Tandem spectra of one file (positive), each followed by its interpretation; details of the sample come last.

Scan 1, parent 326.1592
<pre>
81.070	530 = C6H9+
100.039	382 = C4H6NO2+
144.065	492 = C6H10NO3+
152.034	349 = C7H6NO3+
165.091	528 = C10H13O2+
182.081	438 = C9H12NO3+
188.055	830 = C7H10NO5+
200.091	631 = C9H14NO4+
246.112	556 = C14H16NO3+
264.122	412 = C14H18NO4+
272.128	536 = C16H18NO3+
280.154	748 = C15H22NO4+
290.138	999 = C16H20NO4+
308.148	932 = C16H22NO5+
</pre>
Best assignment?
Likely formula C16H23NO6 ([M+H]+, ion C16H24NO6+). tR 234 s.

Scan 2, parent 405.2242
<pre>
86.096	16
163.036	29 = C7H8NaO3+
188.070	19
247.166	290 = C14H24NaO2+
248.170	30
265.177	64 = C14H26NaO3+
292.152	13
359.219	11
363.188	79
364.191	33
387.215	68 = C21H32NaO5+
388.046	9
388.218	13
405.224	999 = precursor
</pre>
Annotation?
Likely formula C21H34O6 ([M+Na]+, ion C21H34NaO6+). tR 231 s.
Ranked candidates for C21H34O6 [M+Na]+: BCA 6, CC(CCC(O)C(C)(C)O)C1=CCC(C)(O)C1CC1=C(O)C(O)CCC1=O 0.06; Bicycloalternarene B, CC(=CCCC(C)(O)C1CC2=C(CCC(O)C2=O)O1)CCC(O)C(C)(C)O 0.04; Bicycloalternarene A, CC(C)=CCCC(C)(O)C(O)CCC(C)(O)C1CC2=C(CCC(O)C2=O)O1 0.03; other 0.87

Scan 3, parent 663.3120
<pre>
163.036	61 = C7H8NaO3+
203.104	145 = C11H16NaO2+
204.107	10
341.135	45 = C18H22NaO5+
342.138	48
343.150	999 = C18H24NaO5+
344.154	111
</pre>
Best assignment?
Composition C36H48NaO10+; not identified further. tR 232 s.

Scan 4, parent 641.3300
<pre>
102.091	77
121.101	52 = C9H13+
123.044	109 = C7H7O2+
141.054	52 = C7H9O3+
145.101	55 = C11H13+
161.096	59 = C11H13O+
163.111	224 = C11H15O+
181.122	215 = C11H17O2+
257.153	91 = C17H21O2+
267.137	164 = C18H19O2+
285.148	253 = C18H21O3+
303.158	335 = C18H23O4+
321.169	999 = C18H25O5+
322.172	76
</pre>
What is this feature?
Composition C36H49O10+; not identified further. tR 232 s.

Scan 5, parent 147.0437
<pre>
91.054	207 = C7H7+
92.057	10
103.054	11
105.070	38
118.065	44
119.049	697 = C8H7O+
119.085	52
120.052	40
129.070	7
147.044	999 = precursor
</pre>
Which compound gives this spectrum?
Composition C9H7O2+; not identified further. tR 232 s.

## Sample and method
Instrument: Q Exactive
Preparation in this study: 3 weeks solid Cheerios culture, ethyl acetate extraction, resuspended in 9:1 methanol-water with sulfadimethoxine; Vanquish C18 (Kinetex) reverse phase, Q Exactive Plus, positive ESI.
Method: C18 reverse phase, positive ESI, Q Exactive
Run type: pooled QC
Project: Chemical and Genetic Fungal Diversity
Keywords: LCMS, ALTERNARIA
